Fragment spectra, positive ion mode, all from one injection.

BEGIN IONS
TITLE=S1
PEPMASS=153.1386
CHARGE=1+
55.9547 1
108.0811 5 C7H10N+ (loss of C2H7N)
124.0997 4
153.1387 100 precursor
END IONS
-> Composition C9H17N2+; not identified further. (p = 0.98). Retention 2.1 min.

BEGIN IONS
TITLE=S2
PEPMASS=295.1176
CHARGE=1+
91.0184 9
118.0877 9
133.0648 100 C9H9O+
185.8978 9
END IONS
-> Composition C15H19O6+; not identified further. (p = 0.91). Retention 0.8 min.

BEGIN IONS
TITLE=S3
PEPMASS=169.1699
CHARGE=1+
57.0708 3 C4H9+
71.0862 9 C5H11+ (loss of C5H10N2)
72.0814 9 C4H10N+ (loss of C6H11N)
84.0814 5 C5H10N+ (loss of C5H11N)
84.8815 2
86.0971 25 C5H12N+ (loss of C5H9N)
100.1125 9 C6H14N+ (loss of C4H7N)
109.0652 3
118.8739 2
169.1699 100 precursor
END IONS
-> Composition C10H21N2+; not identified further. (p = 0.99). Retention 3.8 min.

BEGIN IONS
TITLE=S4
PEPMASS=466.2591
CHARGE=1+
50.9711 6
91.0548 18 C7H7+
135.0806 33 C9H11O+
178.1128 8
191.1064 100 C12H15O2+
209.1174 33 C12H17O3+
302.0603 9
END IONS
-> Ion C28H36NO5+, likely [M+NH4]+ of C28H32O5; structure open. Likely class: Benzene and substituted derivatives. (p = 0.93). Retention 4.5 min.
Candidates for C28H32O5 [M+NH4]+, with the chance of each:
  CC(C)(c1ccc(OCC(O)COCc2ccccc2)cc1)c1ccc(OCC2CO2)cc1 (in silico) (19%)
  none of these (81%)

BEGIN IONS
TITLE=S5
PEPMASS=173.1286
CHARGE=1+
72.0813 15 C4H10N+
76.0764 33 C3H10NO+ (loss of C5H7NO)
112.1125 17 C7H14N+ (loss of CH3NO2)
146.1167 13
155.1175 17 C8H15N2O+ (loss of H2O)
173.1282 100 precursor
END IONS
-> Composition C8H17N2O2+; not identified further. (p = 0.97). Retention 2.9 min.

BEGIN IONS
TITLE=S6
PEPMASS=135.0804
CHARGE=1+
75.0269 4
93.0374 14
95.0496 12 C6H7O+ (loss of C3H4)
107.0495 73 C7H7O+ (loss of C2H4)
107.0859 7 C8H11+ (loss of CO)
135.0805 100 precursor
END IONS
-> Composition C9H11O+; not identified further. (p = 1.00). Retention 3.8 min.
Candidates, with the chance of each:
  1-phenoxypropan-2-ol, CC(O)COc1ccccc1 as [M+H-H2O]+ (15%)
  anol, CC=Cc1ccc(O)cc1 as [M+H]+ (5%)
  none of these (80%)

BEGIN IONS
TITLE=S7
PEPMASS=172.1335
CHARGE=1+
58.0661 8 C3H8N+
69.0708 10 C5H9+
115.8407 9
136.1615 9
143.0819 9
154.1229 90 C9H16NO+ (loss of H2O)
172.1331 100 precursor
END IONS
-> Ion C9H18NO2+, likely [M+H]+ of C9H17NO2; structure open. (p = 0.83). Retention 3.3 min.

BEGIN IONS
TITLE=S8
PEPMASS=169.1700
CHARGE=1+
57.0708 3 C4H9+
70.0657 3 C4H8N+ (loss of C6H13N)
71.0862 9 C5H11+ (loss of C5H10N2)
72.0815 5 C4H10N+ (loss of C6H11N)
84.0814 3 C5H10N+ (loss of C5H11N)
86.0971 21 C5H12N+ (loss of C5H9N)
100.1126 12 C6H14N+ (loss of C4H7N)
109.0653 4
125.9848 3
169.1699 100 precursor
END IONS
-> Composition C10H21N2+; not identified further. (p = 0.99). Retention 4.7 min.

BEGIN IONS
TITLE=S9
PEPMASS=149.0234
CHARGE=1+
79.9212 9
89.0665 10
105.0340 20 C7H5O+ (loss of CO2)
121.0287 23 C7H5O2+ (loss of CO)
121.0409 9
149.0234 100 precursor
END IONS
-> Composition C8H5O3+; not identified further. (p = 0.96). Retention 1.1 min.

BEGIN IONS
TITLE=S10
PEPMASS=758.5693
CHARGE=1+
54.0089 37
68.9961 37
184.0731 100 C5H15NO4P+
420.6601 49
601.2578 46
657.7513 42
END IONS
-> phosphatidylcholine; PC 34:2; C42H80NO8P; [M+H]+. Sum composition; the individual chains are not resolved. Retention 3.0 min.

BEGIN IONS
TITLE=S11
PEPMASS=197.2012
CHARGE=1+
71.0863 17 C5H11+
98.0968 9 C6H12N+ (loss of C6H13N)
100.1126 17 C6H14N+ (loss of C6H11N)
125.9844 4
127.1230 8 C7H15N2+ (loss of C5H10)
128.0008 4
165.1585 4
174.0065 4
197.2013 100 precursor
END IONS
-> Composition C12H25N2+; not identified further. (p = 0.99). Retention 2.2 min.

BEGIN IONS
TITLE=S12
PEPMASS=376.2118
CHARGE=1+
92.1258 2
104.0086 2
108.9600 2
135.0805 65 C9H11O+
161.0958 15 C11H13O+
173.0962 6 C12H13O+
175.0354 3
191.1065 100 C12H15O2+ (*C(C)(C)c1ccc(OCC2CO2)cc1)
209.1171 67 C12H17O3+ (*C(C)(C)c1ccc(OCC(O)CO)cc1)
287.0936 3
END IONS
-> Neutral formula C21H26O5 ([M+NH4]+); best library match Bisphenol A (2,3-dihydroxypropyl) glycidyl ether, SMILES CC(C)(c1ccc(OCC(O)CO)cc1)c1ccc(OCC2CO2)cc1. Retention 4.3 min.

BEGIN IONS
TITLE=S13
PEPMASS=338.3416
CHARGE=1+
57.0708 49 C4H9+
69.0707 52 C5H9+
83.0862 77 C6H11+
95.0860 38 C7H11+
97.1017 63 C7H13+
111.1171 45 C8H15+
121.1014 49 C9H13+
299.0612 53
321.3156 41 C22H41O+ (loss of NH3)
338.3421 100 precursor
END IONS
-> [M+H]+ of FA 22:1 amide, C22H43NO. (p = 0.92). Retention 3.8 min.

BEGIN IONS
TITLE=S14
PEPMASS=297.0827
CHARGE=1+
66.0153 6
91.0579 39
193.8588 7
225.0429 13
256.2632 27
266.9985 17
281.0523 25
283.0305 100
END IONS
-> No confident match or formula. Retention 2.8 min.

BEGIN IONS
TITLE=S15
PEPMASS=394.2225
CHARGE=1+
135.0806 33 C9H11O+
209.1172 100 C12H17O3+ (*C(C)(C)c1ccc(OCC(O)CO)cc1)
END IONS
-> C21H28O6, seen as [M+NH4]+; assigned to Bisphenol A bis(2,3-dihydroxypropyl) ether, CC(C)(c1ccc(OCC(O)CO)cc1)c1ccc(OCC(O)CO)cc1. Likely class: Benzene and substituted derivatives. (p = 0.93). Retention 4.7 min.
Candidates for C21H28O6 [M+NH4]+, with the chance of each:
  Bisphenol A bis(2,3-dihydroxypropyl) ether, CC(C)(c1ccc(OCC(O)CO)cc1)c1ccc(OCC(O)CO)cc1 (93%)
  none of these (7%)

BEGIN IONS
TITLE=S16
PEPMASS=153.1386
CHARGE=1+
85.0254 2
108.0813 7 C7H10N+ (loss of C2H7N)
124.0999 4
153.1386 100 precursor
END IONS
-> Composition C9H17N2+; not identified further. (p = 0.99). Retention 1.4 min.

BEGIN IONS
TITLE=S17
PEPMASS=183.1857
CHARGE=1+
57.0708 6 C4H9+
71.0863 13 C5H11+
83.0860 1 C6H11+
84.0814 6 C5H10N+ (loss of C6H13N)
86.0971 14 C5H12N+ (loss of C6H11N)
98.0969 2 C6H12N+ (loss of C5H11N)
100.1125 15 C6H14N+ (loss of C5H9N)
113.1075 2 C6H13N2+ (loss of C5H10)
160.0455 4
183.1856 100 precursor
END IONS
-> Composition C11H23N2+; not identified further. (p = 0.99). Retention 4.0 min.

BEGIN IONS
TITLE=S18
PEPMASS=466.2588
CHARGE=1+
91.0548 18 C7H7+
135.0806 44 C9H11O+
140.8889 10
191.1063 100 C12H15O2+
209.1173 51 C12H17O3+
225.1296 11
244.1374 10
458.1180 12
END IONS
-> Ion C28H36NO5+, likely [M+NH4]+ of C28H32O5; structure open. Likely class: Benzene and substituted derivatives. (p = 0.92). Retention 4.0 min.
Candidates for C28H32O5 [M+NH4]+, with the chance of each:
  CC(C)(c1ccc(OCC(O)COCc2ccccc2)cc1)c1ccc(OCC2CO2)cc1 (in silico) (19%)
  none of these (81%)

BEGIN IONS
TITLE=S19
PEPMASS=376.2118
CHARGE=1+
135.0805 71 C9H11O+
161.0963 15 C11H13O+
173.0954 2
191.1066 100 C12H15O2+ (*C(C)(C)c1ccc(OCC2CO2)cc1)
209.1173 70 C12H17O3+ (*C(C)(C)c1ccc(OCC(O)CO)cc1)
END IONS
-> Neutral formula C21H26O5 ([M+NH4]+); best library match Bisphenol A (2,3-dihydroxypropyl) glycidyl ether, SMILES CC(C)(c1ccc(OCC(O)CO)cc1)c1ccc(OCC2CO2)cc1. Retention 3.9 min.

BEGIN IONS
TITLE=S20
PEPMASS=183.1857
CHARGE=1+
57.0708 7 C4H9+
71.0863 13 C5H11+
84.0814 4 C5H10N+ (loss of C6H13N)
86.0971 12 C5H12N+ (loss of C6H11N)
98.0969 3 C6H12N+ (loss of C5H11N)
100.1126 18 C6H14N+ (loss of C5H9N)
118.9675 2
160.0454 4
178.0565 2
183.1855 100 precursor
END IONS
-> Composition C11H23N2+; not identified further. (p = 0.99). Retention 4.6 min.

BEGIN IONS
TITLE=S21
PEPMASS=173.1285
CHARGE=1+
59.9568 15
63.9935 13
72.0814 18 C4H10N+
76.0766 27 C3H10NO+ (loss of C5H7NO)
130.1228 23 C7H16NO+ (loss of HNCO)
146.0808 14
146.1179 31 C7H16NO2+ (loss of HCN)
155.1177 32 C8H15N2O+ (loss of H2O)
173.1278 100 precursor
END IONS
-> Composition C8H17N2O2+; not identified further. (p = 0.99). Retention 1.4 min.

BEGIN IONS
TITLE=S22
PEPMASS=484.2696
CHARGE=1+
91.0547 10 C7H7+
92.0247 3
135.0806 56 C9H11O+
209.1174 100 C12H17O3+
230.0227 3
END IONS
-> Ion C28H38NO6+, likely [M+NH4]+ of C28H34O6; structure open. Likely class: Benzene and substituted derivatives. (p = 0.99). Retention 4.4 min.
Candidates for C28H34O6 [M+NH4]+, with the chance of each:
  CC(C)(c1ccc(OCC(O)CO)cc1)c1ccc(OCC(O)COCc2ccccc2)cc1 (in silico) (22%)
  none of these (78%)

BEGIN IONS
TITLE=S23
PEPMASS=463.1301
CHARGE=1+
73.0476 12
91.0579 20 C4H11S+
167.0555 17
223.0635 66
225.0426 48
227.0223 6
281.0510 6
285.0092 16
299.0616 100 C16H13NO3S+•
355.0695 12 C19H10F3N2O2+
END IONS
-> Tentative composition C23H22F3N2O3S+. Likely class: Organooxygen compounds. (p = 0.90). Retention 1.9 min.

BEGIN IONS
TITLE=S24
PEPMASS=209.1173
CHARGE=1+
107.0495 8 C7H7O+
135.0805 100 C9H11O+ (loss of C3H6O2)
149.0233 24
167.0553 13
209.1173 21 precursor
END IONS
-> Composition C12H17O3+; not identified further. Possibly formed in the source. (p = 0.99). Retention 4.4 min.

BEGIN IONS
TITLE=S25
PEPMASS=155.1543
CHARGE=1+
56.0504 2 C3H6N+ (loss of C6H13N)
57.0707 7 C4H9+ (loss of C5H10N2)
58.0660 20 C3H8N+ (loss of C6H11N)
71.0863 24 C5H11+ (loss of C4H8N2)
72.0815 4 C4H10N+ (loss of C5H9N)
84.0810 2 C5H10N+ (loss of C4H9N)
86.0970 4 C5H12N+ (loss of C4H7N)
98.0969 3 C6H12N+ (loss of C3H7N)
138.1280 3 C9H16N+ (loss of NH3)
155.1542 100 precursor
END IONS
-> Ion C9H19N2+, likely [M+H]+ of C9H18N2; structure open. (p = 0.74). Retention 4.1 min.

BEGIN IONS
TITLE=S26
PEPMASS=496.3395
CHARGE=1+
53.9267 19
104.1076 100 C5H14NO+
110.8585 28
184.0737 67 C5H15NO4P+
191.8203 30
247.8930 28
263.9326 28
306.3787 26
372.1590 27
417.1530 30
END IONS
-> Level 3: LPC 16:0 | C24H50NO7P | [M+H]+. Retention 1.4 min.

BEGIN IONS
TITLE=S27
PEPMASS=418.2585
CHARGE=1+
50.0236 14
66.8978 12
101.1319 15 C7H17+
117.0554 24 C5H9O3+
135.0809 57 C9H11O+
191.1069 100 C12H15O2+
209.1178 47 C12H17O3+
304.0781 16
378.1009 16
399.3129 17
END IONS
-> Ion C24H36NO5+, likely [M+NH4]+ of C24H32O5; structure open. Likely class: Benzene and substituted derivatives. (p = 0.95). Retention 2.6 min.
Candidates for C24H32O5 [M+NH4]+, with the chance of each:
  CCCOCC(O)COc1ccc(C(C)(C)c2ccc(OCC3CO3)cc2)cc1 (27%)
  CC(C)OCC(O)COc1ccc(C(C)(C)c2ccc(OCC3CO3)cc2)cc1 (in silico) (16%)
  none of these (57%)

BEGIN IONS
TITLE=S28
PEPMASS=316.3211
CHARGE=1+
51.9886 2
54.0160 2
67.8906 3
88.0760 3
179.0806 3
231.8741 3
256.2634 100 C16H34NO+ (loss of C3H8O)
296.1029 3
END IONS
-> Composition C19H42NO2+; not identified further. Likely class: Organonitrogen compounds. (p = 0.99). Retention 4.0 min.
Candidates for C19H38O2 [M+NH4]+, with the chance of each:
  FA 19:0, CCCCCCCCCCCCCCCCCCC(=O)O (18%)
  none of these (82%)

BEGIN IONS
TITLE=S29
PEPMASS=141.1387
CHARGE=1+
56.0502 7 C3H6N+ (loss of C5H11N)
58.0660 31 C3H8N+ (loss of C5H9N)
64.8971 3
81.9907 3
84.0814 9 C5H10N+ (loss of C3H7N)
116.9722 6
117.9699 5
141.1386 100 precursor
END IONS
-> Composition C8H17N2+; not identified further. (p = 1.00). Retention 4.1 min.

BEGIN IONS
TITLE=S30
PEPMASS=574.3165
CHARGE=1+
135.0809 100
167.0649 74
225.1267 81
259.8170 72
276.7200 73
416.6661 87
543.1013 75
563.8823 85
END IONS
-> No confident match or formula. Retention 4.4 min.

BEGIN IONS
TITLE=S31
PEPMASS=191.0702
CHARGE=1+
121.0283 2
135.0804 3
149.0234 100 C8H5O3+ (loss of C3H6)
167.0553 10
END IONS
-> Composition C11H11O3+; not identified further. (p = 0.99). Retention 2.6 min.
Candidates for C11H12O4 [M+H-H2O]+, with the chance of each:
  2-propoxycarbonylbenzoic acid, CCCOC(=O)c1ccccc1C(=O)O (40%)
  none of these (60%)

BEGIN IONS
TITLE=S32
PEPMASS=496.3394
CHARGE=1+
103.0871 17
104.1073 61 C5H14NO+
177.1860 17
179.2092 16
184.0729 100 C5H15NO4P+
END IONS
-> lysophosphatidylcholine; LPC 16:0; C24H50NO7P; [M+H]+. Retention 1.8 min.

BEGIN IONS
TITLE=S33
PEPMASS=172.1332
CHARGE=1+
58.0660 23 C3H8N+
71.1056 15
88.0705 15
88.9855 15
113.9012 17
154.1223 74 C9H16NO+ (loss of H2O)
172.1330 100 precursor
END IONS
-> Composition C9H18NO2+; not identified further. (p = 0.98). Retention 4.0 min.

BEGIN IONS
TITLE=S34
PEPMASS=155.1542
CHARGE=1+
56.0505 1 C3H6N+ (loss of C6H13N)
57.0708 8 C4H9+ (loss of C5H10N2)
58.0660 16 C3H8N+ (loss of C6H11N)
70.0659 2 C4H8N+ (loss of C5H11N)
71.0863 21 C5H11+ (loss of C4H8N2)
72.0815 5 C4H10N+ (loss of C5H9N)
86.0970 4 C5H12N+ (loss of C4H7N)
98.0970 5 C6H12N+ (loss of C3H7N)
138.1278 2 C9H16N+ (loss of NH3)
155.1543 100 precursor
END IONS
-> Ion C9H19N2+, likely [M+H]+ of C9H18N2; structure open. (p = 0.74). Retention 3.8 min.

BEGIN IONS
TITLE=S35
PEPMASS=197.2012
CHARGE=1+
71.0863 14 C5H11+
75.0089 3
98.0970 10 C6H12N+ (loss of C6H13N)
100.1126 18 C6H14N+ (loss of C6H11N)
102.0428 3
111.9904 4
127.1231 7 C7H15N2+ (loss of C5H10)
146.0105 4
179.1193 5
197.2014 100 precursor
END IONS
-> Composition C12H25N2+; not identified further. (p = 0.99). Retention 1.7 min.

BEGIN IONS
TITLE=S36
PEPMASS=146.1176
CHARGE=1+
58.0661 23 C3H8N+ (loss of C4H8O2)
72.0815 41 C4H10N+ (loss of C3H6O2)
86.0970 46 C5H12N+ (loss of C2H4O2)
98.0972 16 C6H12N+ (loss of CH4O2)
100.1122 14 C6H14N+ (loss of CH2O2)
104.1073 29 C5H14NO+ (loss of C2H2O)
110.0967 24 C7H12N+ (loss of 2 H2O)
116.1074 20 C6H14NO+ (loss of CH2O)
128.1070 100 C7H14NO+ (loss of H2O)
146.1172 49 precursor
END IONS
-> Composition C7H16NO2+; not identified further. (p = 1.00). Retention 4.9 min.

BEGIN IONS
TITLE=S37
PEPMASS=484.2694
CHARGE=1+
91.0548 18 C7H7+
135.0805 56 C9H11O+
136.9272 3
189.8648 3
209.1173 100 C12H17O3+
292.8195 4
299.1652 4 C19H23O3+
END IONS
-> Ion C28H38NO6+, likely [M+NH4]+ of C28H34O6; structure open. Likely class: Benzene and substituted derivatives. (p = 0.99). Retention 4.0 min.
Candidates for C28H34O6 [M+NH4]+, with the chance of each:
  CC(C)(c1ccc(OCC(O)CO)cc1)c1ccc(OCC(O)COCc2ccccc2)cc1 (in silico) (22%)
  none of these (78%)

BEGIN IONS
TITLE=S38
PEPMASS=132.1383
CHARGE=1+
58.0660 4 C3H8N+ (loss of C4H10O)
72.0816 18 C4H10N+ (loss of C3H8O)
86.0971 73 C5H12N+ (loss of C2H6O)
90.0919 33 C4H12NO+ (loss of C3H6)
100.1125 5 C6H14N+ (loss of CH4O)
114.0916 3
114.1280 4 C7H16N+ (loss of H2O)
115.1356 6
132.1384 100 precursor
END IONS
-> Composition C7H18NO+; not identified further. Likely class: Organonitrogen compounds. (p = 1.00). Retention 2.2 min.

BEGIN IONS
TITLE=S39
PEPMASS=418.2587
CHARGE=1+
80.0239 6
99.0656 6
117.0549 21 C5H9O3+
135.0808 45 C9H11O+
161.0981 6
173.0960 12 C12H13O+
191.1067 100 C12H15O2+
209.1169 56 C12H17O3+
237.1456 6
319.1393 5
END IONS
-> Ion C24H36NO5+, likely [M+NH4]+ of C24H32O5; structure open. Likely class: Benzene and substituted derivatives. (p = 0.99). Retention 3.9 min.
Candidates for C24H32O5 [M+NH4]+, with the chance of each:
  CCCOCC(O)COc1ccc(C(C)(C)c2ccc(OCC3CO3)cc2)cc1 (27%)
  CC(C)OCC(O)COc1ccc(C(C)(C)c2ccc(OCC3CO3)cc2)cc1 (in silico) (16%)
  none of these (57%)

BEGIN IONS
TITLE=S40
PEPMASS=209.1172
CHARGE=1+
107.0495 6 C7H7O+
135.0805 100 C9H11O+ (loss of C3H6O2)
149.0234 23
167.0555 12
209.1172 21 precursor
END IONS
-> Composition C12H17O3+; not identified further. Possibly formed in the source. (p = 0.99). Retention 3.8 min.

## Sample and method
Organism or sample type: Homo sapiens
MS platform: Thermo Scientific Q Exactive Orbitrap
Run details: method: lipidomics positive mode; treatment: intracerebroventricular transplantation of allogeneic neural stem cells; clinical group: secondary progressive multiple sclerosis; time: run-in end (before transplantation); material: cerebrospinal fluid; time group: REND
Data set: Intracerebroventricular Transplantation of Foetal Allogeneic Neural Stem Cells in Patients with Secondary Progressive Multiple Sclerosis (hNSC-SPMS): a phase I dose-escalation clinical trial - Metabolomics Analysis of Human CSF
